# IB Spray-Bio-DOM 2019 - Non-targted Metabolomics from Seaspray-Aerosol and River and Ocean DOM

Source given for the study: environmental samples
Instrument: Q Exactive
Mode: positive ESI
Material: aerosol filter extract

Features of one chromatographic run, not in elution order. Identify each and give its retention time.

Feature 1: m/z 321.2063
[321.2058 1000] precursor; [303.1960 285] C19H27O3+ (H2O lost); [285.1851 150] C19H25O2+ (2 H2O lost); [275.2010 567] C18H27O2+ (CH2O2 lost); [257.1904 721] C18H25O+ (CH2O2 + H2O lost); [243.1384 46]; [239.1797 265] C18H23+ (CH6O4 lost); [229.1955 277] C17H25+ (C2H4O4 lost); [215.1787 39]; [213.1646 80] C16H21+ (C3H8O4 lost); [211.1479 81] C16H19+ (C3H10O4 lost); [209.1178 43]; [199.1478 41]; [197.1333 63]; [193.1222 42] C12H17O2+ (C7H12O2 lost); [183.1174 79]; [179.1068 35] C11H15O2+ (C8H14O2 lost); [175.1118 57]; [173.1326 78] C13H17+ (C6H12O4 lost); [159.1171 51] C12H15+ (C7H14O4 lost); [157.1013 47] C12H13+ (C7H16O4 lost); [151.1124 33] C10H15O+ (C9H14O3 lost); [149.0960 74] C10H13O+ (C9H16O3 lost); [147.1172 67] C11H15+ (C8H14O4 lost); [145.1014 50] C11H13+ (C8H16O4 lost); [135.0805 47] C9H11O+ (C10H18O3 lost); [133.1015 115] C10H13+ (C9H16O4 lost); [131.0858 39] C10H11+ (C9H18O4 lost); [121.1013 50] C9H13+; [119.0858 35] C9H11+; [109.1016 131] C8H13+; [107.0858 60] C8H11+; [105.0702 49] C8H9+; [95.0857 125] C7H11+; [93.0703 40] C7H9+; [81.0701 65]
Interpretation: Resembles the [M+H]+ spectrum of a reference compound (C=CC1(C)CC(O)C2(CCC3C(C)(C(=O)O)CCCC3(C)C2=O)C1, m/z 335.2217); the precursor differs by -CH2. 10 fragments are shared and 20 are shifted. That gives C19H28O4 ([M+H]+). Most simply one CH2 fewer (demethylated form or lower homolog), position undetermined. Treat the relationship as a lead only. RT 9.53 min.

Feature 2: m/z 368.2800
[351.2538 365] C21H35O4+ (NH3 lost); [333.2428 1000] C21H33O3+ (H2O + NH3 lost); [315.2324 261] C21H31O2+ (2 H2O + NH3 lost); [301.2166 230] C20H29O2+ (CH9NO2 lost); [283.2060 250] C20H27O+ (CH11NO3 lost); [273.2216 83] C19H29O+ (C2H9NO3 lost); [255.2116 45] C19H27+ (C2H11NO4 lost); [241.1950 121] C18H25+ (C3H13NO4 lost); [237.1498 59] C14H21O3+ (C7H17NO lost); [213.1118 422] C11H17O4+ (C10H21N lost); [205.1589 48] C14H21O+ (C7H17NO3 lost); [201.1640 316] C15H21+ (C6H17NO4 lost); [187.1483 52] C14H19+ (C7H19NO4 lost); [185.1175 128] C10H17O3+ (C11H21NO lost); [177.1632 59] C13H21+ (C8H17NO4 lost); [171.1017 142] C9H15O3+ (C12H23NO lost); [167.1434 99] C11H19O+; [159.1172 49] C12H15+; [157.0864 63] C8H13O3+; [155.0702 95] C8H11O3+; [153.0912 105] C9H13O2+; [149.1326 168] C11H17+; [145.1013 52] C11H13+; [139.0751 74] C8H11O2+; [135.0806 71] C9H11O+; [133.1015 49] C10H13+; [127.0756 144] C7H11O2+; [123.1169 214] C9H15+; [121.1013 92] C9H13+; [119.0855 52] C9H11+; [109.1014 72] C8H13+; [107.0857 121] C8H11+; [95.0856 92] C7H11+; [93.0701 46] C7H9+; [83.0858 48] C6H11+; [81.0700 45] C6H9+
Interpretation: Ion C21H38NO4+, likely [M+NH4]+ of C21H34O4; structure open. Likely class: Prenol lipids. RT 10.79 min.

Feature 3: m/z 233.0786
[233.0789 1000] precursor; [215.0712 28]; [191.1081 15]; [191.0705 23] C11H11O3+ (H3NaO lost); [190.1177 19]; [187.1114 18]; [183.1022 30]; [151.0755 134] C9H11O2+ (C2H3NaO2 lost); [133.0842 29]; [123.0804 64] C8H11O+ (C3H3NaO3 lost); [105.0701 18] C8H9+ (C3H5NaO4 lost); [95.0854 28] C7H11+ (C4H3NaO4 lost); [93.0699 14] C7H9+ (C4H5NaO4 lost); [81.0701 12] C6H9+ (C5H5NaO4 lost); [78.0698 12]
Interpretation: Ion C11H14NaO4+, likely [M+Na]+ of C11H14O4; structure open. RT 5.72 min.
Possible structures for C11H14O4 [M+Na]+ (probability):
- COc1ccc(CCC(=O)O)cc1OC 15%
- none of these 85%

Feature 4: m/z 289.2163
[289.2168 142] precursor; [271.2056 238] C19H27O+ (H2O lost); [253.1953 107] C19H25+ (2 H2O lost); [243.2108 258] C18H27+ (CH2O2 lost); [241.1953 78] C18H25+ (CH4O2 lost); [220.9346 310]; [215.1438 71] C15H19O+ (C4H10O lost); [213.1636 88] C16H21+ (C3H8O2 lost); [211.1487 71] C16H19+ (C3H10O2 lost); [201.1636 114] C15H21+ (C4H8O2 lost); [199.1483 374] C15H19+ (C4H10O2 lost); [197.1323 189]; [187.1482 170] C14H19+ (C5H10O2 lost); [185.1328 213] C14H17+ (C5H12O2 lost); [183.1173 78]; [175.1484 506] C13H19+ (C6H10O2 lost); [173.1326 1000] C13H17+ (C6H12O2 lost); [163.1476 97] C12H19+ (C7H10O2 lost); [161.1329 102] C12H17+ (C7H12O2 lost); [159.1170 142] C12H15+ (C7H14O2 lost); [157.1014 106] C12H13+ (C7H16O2 lost); [155.0856 77] C12H11+ (C7H18O2 lost); [147.1168 87] C11H15+ (C8H14O2 lost); [145.1013 178] C11H13+ (C8H16O2 lost); [143.0855 148] C11H11+ (C8H18O2 lost); [133.1012 193] C10H13+ (C9H16O2 lost); [131.0856 120] C10H11+ (C9H18O2 lost); [127.1117 154] C8H15O+ (C11H14O lost); [119.0856 121] C9H11+ (C10H18O2 lost); [109.1013 213] C8H13+ (C11H16O2 lost); [107.0855 81] C8H11+ (C11H18O2 lost); [105.0702 100] C8H9+ (C11H20O2 lost); [99.0441 160] C5H7O2+ (C14H22 lost); [95.0854 101] C7H11+ (C12H18O2 lost); [90.9768 852]; [81.0702 82] C6H9+
Interpretation: The ion is C19H29O2+. RT 9.45 min.

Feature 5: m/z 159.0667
[159.0669 1000] precursor; [150.0667 28]; [142.1340 15]; [136.0508 387]; [133.0511 29] C6H5N4+ (C2H2 lost); [132.0558 187] C7H6N3+ (HCN lost); [118.0402 406] C6H4N3+ (C2H3N lost); [113.0711 12]; [113.0343 13]; [109.0399 105]; [107.0607 25]; [105.0448 32] C6H5N2+ (C2H2N2 lost); [100.0756 55]; [91.0292 68] C5H3N2+ (C3H4N2 lost); [90.9768 53]; [88.0590 14]; [87.0557 26]; [81.0450 14]; [77.0138 199] C4HN2+ (C4H6N2 lost)
Interpretation: The ion is C8H7N4+. RT 12.81 min.

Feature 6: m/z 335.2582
[335.2586 78] precursor; [317.2479 320] C21H33O2+ (H2O lost); [285.2216 103] C20H29O+ (CH6O2 lost); [243.2110 275] C18H27+ (C3H8O3 lost); [229.1593 56]; [203.1792 59] C15H23+ (C6H12O3 lost); [201.1641 45] C15H21+ (C6H14O3 lost); [197.1174 242] C11H17O3+ (C10H18 lost); [189.1640 80] C14H21+ (C7H14O3 lost); [187.1481 74] C14H19+ (C7H16O3 lost); [175.1485 51] C13H19+ (C8H16O3 lost); [171.1020 67] C9H15O3+ (C12H20 lost); [169.1225 44] C10H17O2+ (C11H18O lost); [165.0912 79]; [163.1483 1000] C12H19+ (C9H16O3 lost); [161.1328 50] C12H17+ (C9H18O3 lost); [149.1328 80] C11H17+ (C10H18O3 lost); [147.1170 63] C11H15+ (C10H20O3 lost); [139.0754 55] C8H11O2+ (C13H24O lost); [137.1325 34] C10H17+ (C11H18O3 lost); [137.0964 37] C9H13O+ (C12H22O2 lost); [135.1167 34] C10H15+; [133.1012 83] C10H13+; [123.0805 87]; [121.1013 55] C9H13+; [119.0857 142] C9H11+; [109.1013 118] C8H13+; [107.0855 69] C8H11+; [95.0856 131] C7H11+; [93.0699 31]; [81.0700 38] C6H9+
Interpretation: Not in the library, but it fragments like Grindelic acid (CC1=CCC2C(C)(C)CCCC2(C)C12CCC(C)(CC(=O)O)O2) offset by +14.0157 = +CH2. (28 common, 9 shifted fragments) Ion C21H35O3+, neutral C21H34O3. Reads as one more CH2 (methylated form or homolog). The scaffold is a hypothesis. RT 11.38 min.

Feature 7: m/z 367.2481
[367.2441 468] precursor; [350.2986 211]; [349.2380 486] C21H33O4+ (H2O lost); [309.2068 486] C18H29O4+ (C3H6O lost); [291.1958 1000] C18H27O3+ (C3H8O2 lost); [273.1851 105] C18H25O2+ (C3H10O3 lost); [259.1691 512]; [257.1900 91] C18H25O+ (C3H10O4 lost); [241.1590 82]; [237.1105 126]; [235.1697 87] C15H23O2+ (C6H12O3 lost); [231.1751 186] C16H23O+ (C5H12O4 lost); [217.1593 106] C15H21O+ (C6H14O4 lost); [213.1642 166]; [199.1488 91] C15H19+ (C6H16O5 lost); [196.1266 146]; [195.1227 182] C8H19O5+ (C13H16 lost); [177.1275 168] C12H17O+ (C9H18O4 lost); [173.1326 91] C13H17+ (C8H18O5 lost); [159.1171 107] C12H15+; [151.0968 132] C6H15O4+; [135.1171 92] C10H15+; [133.0858 133]; [127.0753 317] C7H11O2+; [123.1175 87] C9H15+; [123.0419 104]; [121.1014 87] C9H13+; [117.0912 169] C6H13O2+; [109.1015 131] C8H13+; [107.0857 81] C8H11+; [95.0855 114] C7H11+; [95.0491 94] C6H7O+; [90.0632 102]; [89.0599 340]; [85.1015 191] C6H13+; [85.0651 86] C5H9O+
Interpretation: The ion is C21H35O5+. RT 10.62 min.

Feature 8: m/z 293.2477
[293.2478 185] precursor; [275.2375 1000] C19H31O+ (H2O lost); [257.2267 195] C19H29+ (2 H2O lost); [252.0500 39]; [219.1761 35]; [207.1745 47] C14H23O+ (C5H10O lost); [205.1590 172] C14H21O+ (C5H12O lost); [201.1640 159]; [193.1592 35]; [189.1639 72] C14H21+ (C5H12O2 lost); [187.1483 63]; [179.1433 137] C12H19O+ (C7H14O lost); [177.1637 50] C13H21+ (C6H12O2 lost); [163.1485 38]; [161.1326 47] C12H17+ (C7H16O2 lost); [155.1069 379] C9H15O2+ (C10H18 lost); [149.1327 115] C11H17+ (C8H16O2 lost); [147.1170 46] C11H15+ (C8H18O2 lost); [139.1120 50] C9H15O+ (C10H18O lost); [137.0964 55] C9H13O+ (C10H20O lost); [135.1171 42] C10H15+ (C9H18O2 lost); [135.0806 124] C9H11O+ (C10H22O lost); [133.1015 46] C10H13+ (C9H20O2 lost); [127.1119 66] C8H15O+ (C11H18O lost); [123.1170 255] C9H15+ (C10H18O2 lost); [121.1013 58] C9H13+ (C10H20O2 lost); [119.0858 69] C9H11+ (C10H22O2 lost); [113.0963 117] C7H13O+ (C12H20O lost); [109.1014 105] C8H13+ (C11H20O2 lost); [107.0857 48] C8H11+ (C11H22O2 lost); [99.0806 59] C6H11O+ (C13H22O lost); [97.0650 77] C6H9O+ (C13H24O lost); [95.0857 96] C7H11+ (C12H22O2 lost); [93.0701 36]; [83.0858 54] C6H11+; [81.0702 68] C6H9+
Interpretation: Ion C19H33O2+, likely [M+H]+ of C19H32O2; structure open. RT 10.95 min.

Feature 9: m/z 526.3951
[509.4094 156]; [508.4178 63]; [327.2017 158] C14H31O8+ (C12H25NO lost); [283.2631 44] C18H35O2+; [283.1740 48]; [257.2472 39]; [239.1476 43]; [177.1126 166] C8H17O4+; [147.0654 37]; [133.0861 626] C6H13O3+; [117.0915 47] C6H13O2+; [113.1329 57] C8H17+; [111.1169 41] C8H15+; [107.0704 31]; [103.0754 102] C5H11O2+; [103.0391 399] C4H7O3+; [99.1169 39]; [97.1014 39]; [89.0599 1000] C4H9O2+; [87.0443 96] C4H7O2+; [85.1013 323] C6H13+
Interpretation: Ion C26H56NO9+, likely [M+NH4]+ of C26H52O9; structure open. RT 10.85 min.
Possible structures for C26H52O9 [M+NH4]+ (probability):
- CCCCCCCCCCCCOCCOCCOCCOCCOCCOCCOCC(=O)O 18%
- none of these 82%

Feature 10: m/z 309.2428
[309.2423 1000] precursor; [291.2323 304] C19H31O2+ (H2O lost); [291.1966 78]; [273.2216 176] C19H29O+ (2 H2O lost); [235.1696 54] C15H23O2+ (C4H10O lost); [217.1593 224]; [191.1440 42] C13H19O+ (C6H14O2 lost); [177.1644 83] C13H21+ (C6H12O3 lost); [177.1278 98] C12H17O+ (C7H16O2 lost); [175.1492 57] C13H19+ (C6H14O3 lost); [173.1331 55]; [167.1071 115] C10H15O2+ (C9H18O lost); [165.1277 41] C11H17O+ (C8H16O2 lost); [161.0965 75] C11H13O+ (C8H20O2 lost); [155.1073 139] C9H15O2+ (C10H18O lost); [153.0911 82] C9H13O2+ (C10H20O lost); [149.1323 45] C11H17+ (C8H16O3 lost); [149.0964 51] C10H13O+ (C9H20O2 lost); [147.1173 81] C11H15+ (C8H18O3 lost); [139.1118 277] C9H15O+ (C10H18O2 lost); [137.1328 46] C10H17+ (C9H16O3 lost); [133.1018 50] C10H13+ (C9H20O3 lost); [129.0909 46] C7H13O2+ (C12H20O lost); [127.1123 42] C8H15O+ (C11H18O2 lost); [123.1170 109] C9H15+ (C10H18O3 lost); [123.0241 38]; [121.1015 173] C9H13+ (C10H20O3 lost); [111.0444 100] C6H7O2+ (C13H26O lost); [109.1014 137] C8H13+; [107.0858 173] C8H11+; [105.0706 43] C8H9+; [99.0807 51] C6H11O+; [97.0651 136] C6H9O+; [95.0858 124] C7H11+; [93.0700 60] C7H9+; [81.0703 80] C6H9+
Interpretation: The ion is C19H33O3+. RT 9.93 min.

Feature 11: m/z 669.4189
[669.4203 1000] precursor; [657.8773 14]; [646.5895 13]; [497.3102 181]; [451.2672 265] C23H40NaO7+; [397.2637 27]; [376.7857 13]; [373.2832 47]; [265.0548 13] C9H13O9+; [249.9128 15]; [241.1414 36] C11H22NaO4+; [229.2063 13]; [209.1158 38] C10H18NaO3+; [195.0995 28] C9H16NaO3+; [173.0115 17]; [137.0963 21] C9H13O+; [135.9653 12]; [131.0441 11]; [123.0423 12] C5H8NaO2+; [119.0859 26] C9H11+; [109.1014 85] C8H13+; [95.0854 18] C7H11+; [83.0272 12]
Interpretation: Ion C34H62NaO11+, likely [M+Na]+ of C34H62O11; structure open. RT 11.05 min.

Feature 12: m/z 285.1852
[285.1852 278] precursor; [239.1798 817] C18H23+ (CH2O2 lost); [197.1327 1000] C15H17+ (C4H8O2 lost); [169.1009 35]; [155.0858 90] C12H11+ (C7H14O2 lost)
Interpretation: The ion is C19H25O2+. RT 9.91 min.

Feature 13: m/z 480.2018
[480.2020 1000] precursor; [410.1605 80] C23H24NO6+ (C4H6O lost); [374.7264 10]; [368.1933 17]; [368.1496 234] C21H22NO5+ (C6H8O2 lost); [352.6881 12]; [302.1400 30] C17H20NO4+ (C10H10O3 lost); [286.1434 28] C17H20NO3+ (C10H10O4 lost); [278.1409 11]; [272.7059 11]; [249.1019 16]; [248.0922 26] C13H14NO4+; [232.0970 15] C13H14NO3+; [231.0891 14]; [221.1050 30] C12H15NO3+•; [220.0965 61] C12H14NO3+; [206.0813 49] C11H12NO3+; [194.0809 66] C10H12NO3+; [179.0704 221] C10H11O3+; [178.0862 15] C10H12NO2+; [164.0707 19] C9H10NO2+; [137.0600 28] C8H9O2+; [84.0809 22] C5H10N+
Interpretation: Formula only (level 4): ion C27H30NO7+; adduct uncertain. RT 6.65 min.

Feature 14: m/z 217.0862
[217.0862 1000] precursor; [199.0754 658] C13H11O2+ (H2O lost); [184.0524 20]; [181.0649 34] C13H9O+ (2 H2O lost); [175.0755 237] C11H11O2+ (C2H2O lost); [173.0600 33]; [171.0805 423] C12H11O+ (CH2O2 lost); [157.0650 276] C11H9O+ (C2H4O2 lost); [149.0598 123]; [147.0805 384] C10H11O+ (C3H2O2 lost); [145.0649 120]; [143.0855 53]; [129.0700 26]; [128.0620 22]; [119.0856 22] C9H11+ (C4H2O3 lost); [107.0495 21] C7H7O+ (C6H6O2 lost); [80.9481 21]
Interpretation: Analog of Citrinin (CC1=C2C(=COC(C)C2C)C(=O)C(C(=O)O)=C1O); mass difference -34.0055, -H2O2. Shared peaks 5, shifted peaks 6. Ion C13H13O3+, neutral C13H12O3. The scaffold is a hypothesis. RT 7.30 min.

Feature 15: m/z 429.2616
[429.2616 1000] precursor; [388.1806 25]; [317.1372 108] C16H22NaO5+ (C8H16 lost); [301.1416 66] C16H22NaO4+ (C8H16O lost); [189.0158 43] C8H6NaO4+; [171.0055 17]; [169.1203 87] C8H18NaO2+; [146.1317 14]; [123.1170 14] C9H15+; [123.0801 20] C8H11O+; [123.0420 19] C5H8NaO2+; [119.0855 14] C9H11+; [109.1008 21] C8H13+; [97.1014 19] C7H13+; [95.0860 22] C7H11+; [83.0859 15] C6H11+; [81.0702 35] C6H9+
Interpretation: Ion C24H38NaO5+, likely [M+Na]+ of C24H38O5; structure open. RT 10.98 min.

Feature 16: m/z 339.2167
[339.2179 1000] precursor; [321.2068 659] C19H29O4+ (H2O lost); [307.1918 74]; [303.1962 312] C19H27O3+ (2 H2O lost); [293.2132 66]; [289.1802 436] C18H25O3+ (CH6O2 lost); [271.1697 362] C18H23O2+ (CH8O3 lost); [265.1820 75]; [261.1852 523] C17H25O2+ (C2H6O3 lost); [247.1714 71]; [243.1761 108]; [229.1593 363] C16H21O+ (C3H10O4 lost); [209.0801 78]; [195.1379 349] C12H19O2+ (C7H12O3 lost); [193.1225 194] C12H17O2+ (C7H14O3 lost); [187.1484 68] C14H19+ (C5H12O5 lost); [175.1122 71] C12H15O+ (C7H16O4 lost); [173.0964 44] C12H13O+ (C7H18O4 lost); [165.1283 49] C11H17O+ (C8H14O4 lost); [159.0811 77] C11H11O+ (C8H20O4 lost); [153.1281 44] C10H17O+ (C9H14O4 lost); [147.1173 83] C11H15+ (C8H16O5 lost); [139.0755 50] C8H11O2+; [135.1176 56] C10H15+; [127.0756 352] C7H11O2+; [123.1170 549] C9H15+; [123.0444 159] C7H7O2+; [121.1017 66] C9H13+; [119.0858 77] C9H11+; [109.1016 83] C8H13+; [107.0857 62] C8H11+; [95.0857 83] C7H11+; [95.0494 150] C6H7O+; [85.0651 104] C5H9O+; [83.0858 51] C6H11+; [81.0703 114] C6H9+
Interpretation: The ion is C19H31O5+. RT 10.25 min.

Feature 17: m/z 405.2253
[405.2255 1000] precursor; [239.0895 263] C10H16NaO5+ (C11H18O lost); [238.0816 157]; [221.0790 416] C10H14NaO4+ (C11H20O2 lost); [210.0865 84]; [193.0841 17] C9H14NaO3+; [182.0548 37]; [179.0681 17] C8H12NaO3+; [137.0575 82] C6H10NaO2+
Interpretation: Ion C21H34NaO6+, likely [M+Na]+ of C21H34O6; structure open. RT 9.82 min.

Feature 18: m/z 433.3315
[415.3225 176] C27H43O3+ (H2O lost); [397.3112 1000] C27H41O2+ (2 H2O lost); [375.2482 70]; [373.1796 72]; [301.2536 99] C21H33O+ (C6H12O3 lost); [284.1505 55]; [283.2425 254] C21H31+ (C6H14O4 lost); [271.2061 538] C19H27O+ (C8H18O3 lost); [260.0211 54]; [253.1955 308]; [218.2656 59]; [189.1629 80]; [173.1321 101] C13H17+; [159.1169 93] C12H15+; [153.0909 64] C9H13O2+; [147.1174 149] C11H15+; [145.1018 70] C11H13+; [127.1118 83] C8H15O+; [125.0965 131] C8H13O+; [123.1165 62] C9H15+; [123.0807 48] C8H11O+; [121.1012 120] C9H13+; [119.0861 103] C9H11+; [115.0756 88] C6H11O2+; [107.0859 112] C8H11+; [105.0704 93] C8H9+; [97.0648 133] C6H9O+; [95.0860 52] C7H11+; [85.1008 50] C6H13+; [81.0703 121] C6H9+
Interpretation: The ion is C27H45O4+. RT 10.75 min.
